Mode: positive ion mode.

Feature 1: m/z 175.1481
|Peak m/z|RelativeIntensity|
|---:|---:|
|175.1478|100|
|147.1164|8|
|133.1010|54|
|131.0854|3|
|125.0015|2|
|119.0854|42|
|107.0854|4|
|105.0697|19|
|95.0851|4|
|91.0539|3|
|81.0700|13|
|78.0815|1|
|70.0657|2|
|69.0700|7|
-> Ion formula C13H19+; adduct and structure open. RT 2.6 min.
Peaks:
  69.0700 C5H9+ loss of C8H10
  81.0700 C6H9+ loss of C7H10
  91.0539 C7H7+ loss of C6H12
  95.0851 C7H11+ loss of C6H8
  105.0697 C8H9+ loss of C5H10
  107.0854 C8H11+ loss of C5H8
  119.0854 C9H11+ loss of C4H8
  131.0854 C10H11+ loss of C3H8
  133.1010 C10H13+ loss of C3H6
  147.1164 C11H15+ loss of C2H4
  175.1478 C13H19+ precursor
Ranked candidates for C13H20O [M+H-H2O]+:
  0.12 2,5,5-trimethyl-1,3,6,7-tetrahydronaphthalen-2-ol, CC1(O)CC=C2C(=CCCC2(C)C)C1
  0.03 CC1=CC2=CC(O)CC(C)(C)C2CC1 (in silico)
  0.85 none of these

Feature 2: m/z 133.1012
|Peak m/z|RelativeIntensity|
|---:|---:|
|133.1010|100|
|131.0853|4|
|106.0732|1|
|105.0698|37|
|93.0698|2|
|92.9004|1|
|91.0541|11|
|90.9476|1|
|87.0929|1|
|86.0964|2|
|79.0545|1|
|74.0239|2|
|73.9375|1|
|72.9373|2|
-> Ion formula C10H13+; adduct and structure open. RT 2.6 min.
Peaks:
  91.0541 C7H7+ loss of C3H6
  93.0698 C7H9+ loss of C3H4
  105.0698 C8H9+ loss of C2H4
  133.1010 C10H13+ precursor

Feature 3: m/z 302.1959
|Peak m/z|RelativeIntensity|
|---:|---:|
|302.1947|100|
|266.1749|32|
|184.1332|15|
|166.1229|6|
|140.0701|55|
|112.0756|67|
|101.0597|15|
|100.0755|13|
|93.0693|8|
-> Ion C15H28NO5+, likely [M+H]+ of C15H27NO5; structure open. RT 2.6 min.
Peaks:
  93.0693 C7H9+
  100.0755 C5H10NO+
  101.0597 C5H9O2+
  112.0756 C6H10NO+ loss of C9H18O4
  140.0701 C7H10NO2+ loss of C8H18O3
  166.1229 C10H16NO+ loss of C5H12O4
  184.1332 C10H18NO2+ loss of C5H10O3
  266.1749 C15H24NO3+ loss of 2 H2O
  302.1947 C15H28NO5+ precursor

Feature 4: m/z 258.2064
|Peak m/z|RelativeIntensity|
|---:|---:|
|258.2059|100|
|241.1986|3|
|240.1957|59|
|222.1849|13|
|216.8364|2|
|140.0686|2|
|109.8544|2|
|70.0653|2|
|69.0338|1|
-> Ion C14H28NO3+, likely [M+H]+ of C14H27NO3; structure open. RT 2.7 min.
Peaks:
  222.1849 C14H24NO+ loss of 2 H2O
  240.1957 C14H26NO2+ loss of H2O
  258.2059 C14H28NO3+ precursor
Ranked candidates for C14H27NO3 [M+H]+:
  0.21 CC1NC(CCCCCCCC(=O)O)CCC1O
  0.79 none of these

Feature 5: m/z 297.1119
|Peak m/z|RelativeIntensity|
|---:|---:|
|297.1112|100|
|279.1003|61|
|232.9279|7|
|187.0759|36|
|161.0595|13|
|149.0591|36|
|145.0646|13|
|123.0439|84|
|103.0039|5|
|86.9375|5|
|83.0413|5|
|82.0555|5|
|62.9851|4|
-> Ion formula C18H17O4+; adduct and structure open. RT 2.7 min.
Peaks:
  123.0439 C7H7O2+ loss of C11H10O2
  145.0646 C10H9O+ loss of C8H8O3
  149.0591 C9H9O2+ loss of C9H8O2
  161.0595 C10H9O2+ loss of C8H8O2
  187.0759 C12H11O2+ loss of C6H6O2
  279.1003 C18H15O3+ loss of H2O
  297.1112 C18H17O4+ precursor

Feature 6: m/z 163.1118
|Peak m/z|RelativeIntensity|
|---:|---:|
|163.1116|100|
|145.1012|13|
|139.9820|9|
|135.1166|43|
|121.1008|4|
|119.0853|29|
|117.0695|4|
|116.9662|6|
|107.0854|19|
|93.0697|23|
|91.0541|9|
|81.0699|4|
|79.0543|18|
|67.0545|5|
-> Ion formula C11H15O+; adduct and structure open. RT 2.7 min.
Peaks:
  67.0545 C5H7+ loss of C6H8O
  79.0543 C6H7+ loss of C5H8O
  81.0699 C6H9+ loss of C5H6O
  91.0541 C7H7+ loss of C4H8O
  93.0697 C7H9+ loss of C4H6O
  107.0854 C8H11+ loss of C3H4O
  117.0695 C9H9+ loss of C2H6O
  119.0853 C9H11+ loss of C2H4O
  121.1008 C9H13+ loss of C2H2O
  135.1166 C10H15+ loss of CO
  145.1012 C11H13+ loss of H2O
  163.1116 C11H15O+ precursor

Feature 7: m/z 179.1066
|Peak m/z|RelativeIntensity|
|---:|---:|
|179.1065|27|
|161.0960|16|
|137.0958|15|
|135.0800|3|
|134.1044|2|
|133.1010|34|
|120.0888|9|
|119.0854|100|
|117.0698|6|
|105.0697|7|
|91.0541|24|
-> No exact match. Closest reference: 3-hydroxy-4,6-nonadienoic acid, CCC=CC=CC(O)CC(=O)O ([M+H-H2O]+ 153.0910), shifted by +26.0157 (+C2H2). Ion formula C11H15O2+. Likely change: C2H2 more (two carbons and a double bond). The formula is firmer than the structure. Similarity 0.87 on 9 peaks. RT 2.7 min.
Peaks:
  91.0541 C7H7+ loss of C4H8O2
  105.0697 C8H9+ loss of C3H6O2
  117.0698 C9H9+ loss of C2H6O2
  119.0854 C9H11+ loss of C2H4O2
  133.1010 C10H13+ loss of CH2O2
  135.0800 C9H11O+ loss of C2H4O
  137.0958 C9H13O+ loss of C2H2O
  161.0960 C11H13O+ loss of H2O
  179.1065 C11H15O2+ precursor

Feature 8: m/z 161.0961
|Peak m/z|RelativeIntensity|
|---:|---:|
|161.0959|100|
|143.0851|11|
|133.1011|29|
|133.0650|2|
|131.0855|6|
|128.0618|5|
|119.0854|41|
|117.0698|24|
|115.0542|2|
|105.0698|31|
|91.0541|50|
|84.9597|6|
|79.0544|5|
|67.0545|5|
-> Ion formula C11H13O+; adduct and structure open. RT 2.7 min.
Peaks:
  67.0545 C5H7+ loss of C6H6O
  79.0544 C6H7+ loss of C5H6O
  91.0541 C7H7+ loss of C4H6O
  105.0698 C8H9+ loss of C3H4O
  117.0698 C9H9+ loss of C2H4O
  119.0854 C9H11+ loss of C2H2O
  128.0618 C10H8+•
  131.0855 C10H11+ loss of CH2O
  133.1011 C10H13+ loss of CO
  143.0851 C11H11+ loss of H2O
  161.0959 C11H13O+ precursor

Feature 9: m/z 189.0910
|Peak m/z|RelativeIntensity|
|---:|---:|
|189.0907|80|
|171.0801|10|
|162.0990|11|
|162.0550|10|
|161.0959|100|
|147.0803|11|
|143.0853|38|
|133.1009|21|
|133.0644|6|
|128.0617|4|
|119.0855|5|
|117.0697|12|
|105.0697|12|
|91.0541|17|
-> Ion formula C12H13O2+; adduct and structure open. RT 2.7 min.
Peaks:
  91.0541 C7H7+ loss of C5H6O2
  105.0697 C8H9+ loss of C4H4O2
  117.0697 C9H9+ loss of C3H4O2
  119.0855 C9H11+ loss of C3H2O2
  133.0644 C9H9O+ loss of C3H4O
  133.1009 C10H13+ loss of C2O2
  143.0853 C11H11+ loss of CH2O2
  147.0803 C10H11O+ loss of C2H2O
  161.0959 C11H13O+ loss of CO
  171.0801 C12H11O+ loss of H2O
  189.0907 C12H13O2+ precursor
Ranked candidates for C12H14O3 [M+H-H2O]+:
  0.07 7-(5-oxocyclopenten-1-yl)hept-5-ynoic acid, O=C(O)CCCC#CCC1=CCCC1=O
  0.03 9-butylidene-8,10-dioxatricyclo[4.3.1.01,6]dec-4-en-7-one, CCCC=C1OC(=O)C23C=CCCC12O3
  0.90 none of these

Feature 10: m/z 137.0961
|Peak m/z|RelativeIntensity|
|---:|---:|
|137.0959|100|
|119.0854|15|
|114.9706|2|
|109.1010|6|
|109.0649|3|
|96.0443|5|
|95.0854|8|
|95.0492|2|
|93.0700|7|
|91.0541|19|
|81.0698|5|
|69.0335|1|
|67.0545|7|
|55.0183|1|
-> Ion formula C9H13O+; adduct and structure open. RT 2.7 min.
Peaks:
  55.0183 C3H3O+ loss of C6H10
  67.0545 C5H7+ loss of C4H6O
  69.0335 C4H5O+ loss of C5H8
  81.0698 C6H9+ loss of C3H4O
  91.0541 C7H7+ loss of C2H6O
  93.0700 C7H9+ loss of C2H4O
  95.0492 C6H7O+ loss of C3H6
  95.0854 C7H11+ loss of C2H2O
  109.0649 C7H9O+ loss of C2H4
  109.1010 C8H13+ loss of CO
  119.0854 C9H11+ loss of H2O
  137.0959 C9H13O+ precursor

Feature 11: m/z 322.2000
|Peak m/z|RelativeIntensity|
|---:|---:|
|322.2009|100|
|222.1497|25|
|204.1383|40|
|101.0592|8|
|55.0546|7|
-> Ion formula C18H28NO4+; adduct and structure open. RT 2.8 min.
Peaks:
  55.0546 C4H7+
  101.0592 C5H9O2+
  204.1383 C13H18NO+ loss of C5H10O3
  222.1497 C13H20NO2+ loss of C5H8O2
  322.2009 C18H28NO4+ precursor

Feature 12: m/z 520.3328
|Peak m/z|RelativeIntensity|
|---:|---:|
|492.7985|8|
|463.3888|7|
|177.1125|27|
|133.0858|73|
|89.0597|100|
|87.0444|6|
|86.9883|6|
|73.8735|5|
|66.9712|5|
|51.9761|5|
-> C22H46O12, seen as [M+NH4]+; assigned to undecaethylene glycol, OCCOCCOCCOCCOCCOCCOCCOCCOCCOCCOCCO. Class: Organooxygen compounds. RT 2.9 min.
Peaks:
  87.0444 C4H7O2+
  89.0597 C4H9O2+ from *CCOCCO
  133.0858 C6H13O3+ from *CCOCCOCCO
  177.1125 C8H17O4+ from *CCOCCOCCOCCO
Ranked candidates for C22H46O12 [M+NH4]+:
  0.94 undecaethylene glycol, OCCOCCOCCOCCOCCOCCOCCOCCOCCOCCOCCO
  0.06 none of these

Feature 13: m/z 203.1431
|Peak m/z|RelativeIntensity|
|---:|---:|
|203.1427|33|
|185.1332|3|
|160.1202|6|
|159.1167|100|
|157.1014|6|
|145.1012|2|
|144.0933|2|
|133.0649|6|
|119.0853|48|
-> Ion formula C14H19O+; adduct and structure open. May be an in-source fragment. RT 2.9 min.
Peaks:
  119.0853 C9H11+ loss of C5H8O
  133.0649 C9H9O+ loss of C5H10
  157.1014 C12H13+ loss of C2H6O
  159.1167 C12H15+ loss of C2H4O
  203.1427 C14H19O+ precursor

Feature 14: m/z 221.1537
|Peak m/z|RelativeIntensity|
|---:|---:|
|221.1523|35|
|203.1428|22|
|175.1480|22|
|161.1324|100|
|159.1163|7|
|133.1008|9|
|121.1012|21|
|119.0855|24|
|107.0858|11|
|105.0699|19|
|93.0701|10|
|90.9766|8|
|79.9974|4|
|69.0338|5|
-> Ion C14H21O2+, likely [M+H]+ of C14H20O2; structure open. RT 2.9 min.
Peaks:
  69.0338 C4H5O+ loss of C10H16O
  93.0701 C7H9+ loss of C7H12O2
  105.0699 C8H9+ loss of C6H12O2
  107.0858 C8H11+ loss of C6H10O2
  119.0855 C9H11+ loss of C5H10O2
  121.1012 C9H13+ loss of C5H8O2
  133.1008 C10H13+ loss of C4H8O2
  159.1163 C12H15+ loss of C2H6O2
  161.1324 C12H17+ loss of C2H4O2
  175.1480 C13H19+ loss of CH2O2
  203.1428 C14H19O+ loss of H2O
  221.1523 C14H21O2+ precursor

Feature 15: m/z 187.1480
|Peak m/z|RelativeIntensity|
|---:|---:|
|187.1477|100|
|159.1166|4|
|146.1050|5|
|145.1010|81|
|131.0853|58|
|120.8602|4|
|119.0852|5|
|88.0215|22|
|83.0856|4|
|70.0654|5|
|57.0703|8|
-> Ion formula C14H19+; adduct and structure open. RT 2.9 min.
Peaks:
  57.0703 C4H9+ loss of C10H10
  83.0856 C6H11+ loss of C8H8
  119.0852 C9H11+ loss of C5H8
  131.0853 C10H11+ loss of C4H8
  145.1010 C11H13+ loss of C3H6
  159.1166 C12H15+ loss of C2H4
  187.1477 C14H19+ precursor

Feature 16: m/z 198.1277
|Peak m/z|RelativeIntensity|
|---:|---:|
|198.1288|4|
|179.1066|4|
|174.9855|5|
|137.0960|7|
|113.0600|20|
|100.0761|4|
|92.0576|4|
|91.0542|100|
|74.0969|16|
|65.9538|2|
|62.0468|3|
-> Ion formula C14H16N+; adduct and structure open. Class: Benzene and substituted derivatives. RT 3.0 min.
Peaks:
  91.0542 C7H7+ loss of C7H9N
  198.1288 C14H16N+ precursor

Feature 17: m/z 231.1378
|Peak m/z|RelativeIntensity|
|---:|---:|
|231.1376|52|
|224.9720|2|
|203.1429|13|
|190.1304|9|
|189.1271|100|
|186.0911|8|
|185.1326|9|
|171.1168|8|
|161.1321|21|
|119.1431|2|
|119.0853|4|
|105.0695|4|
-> Ion formula C15H19O2+; adduct and structure open. RT 3.0 min.
Peaks:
  119.0853 C9H11+ loss of C6H8O2
  161.1321 C12H17+ loss of C3H2O2
  171.1168 C13H15+ loss of C2H4O2
  185.1326 C14H17+ loss of CH2O2
  189.1271 C13H17O+ loss of C2H2O
  203.1429 C14H19O+ loss of CO
  231.1376 C15H19O2+ precursor

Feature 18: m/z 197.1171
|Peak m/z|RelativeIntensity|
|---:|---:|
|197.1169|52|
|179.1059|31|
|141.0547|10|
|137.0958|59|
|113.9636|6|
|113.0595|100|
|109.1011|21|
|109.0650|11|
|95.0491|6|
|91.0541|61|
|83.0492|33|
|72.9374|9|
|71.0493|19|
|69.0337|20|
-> Ion formula C11H17O3+; adduct and structure open. RT 3.0 min.
Peaks:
  69.0337 C4H5O+ loss of C7H12O2
  71.0493 C4H7O+ loss of C7H10O2
  83.0492 C5H7O+ loss of C6H10O2
  91.0541 C7H7+ loss of C4H10O3
  95.0491 C6H7O+ loss of C5H10O2
  109.0650 C7H9O+ loss of C4H8O2
  109.1011 C8H13+ loss of C3H4O3
  113.0595 C6H9O2+ loss of C5H8O
  137.0958 C9H13O+ loss of C2H4O2
  141.0547 C7H9O3+ loss of C4H8
  179.1059 C11H15O2+ loss of H2O
  197.1169 C11H17O3+ precursor

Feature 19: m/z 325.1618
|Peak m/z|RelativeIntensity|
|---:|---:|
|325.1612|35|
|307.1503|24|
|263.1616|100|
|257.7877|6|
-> Ion formula C15H26NaO6+; adduct and structure open. RT 3.0 min.
Peaks:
  263.1616 C14H24NaO3+ loss of CH2O3
  307.1503 C15H24NaO5+ loss of H2O
  325.1612 C15H26NaO6+ precursor

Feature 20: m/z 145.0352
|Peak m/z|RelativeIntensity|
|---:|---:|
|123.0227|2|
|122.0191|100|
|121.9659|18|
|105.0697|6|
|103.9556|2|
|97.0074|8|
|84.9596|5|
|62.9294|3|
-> Unassigned. RT 3.0 min.

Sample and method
Sample origin: Rattus
Instrument: Q Exactive
Preparation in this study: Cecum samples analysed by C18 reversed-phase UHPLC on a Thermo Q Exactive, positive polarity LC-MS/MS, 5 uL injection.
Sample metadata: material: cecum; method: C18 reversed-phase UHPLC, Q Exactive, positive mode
Dataset: SEED - Rat Cecum
Accession: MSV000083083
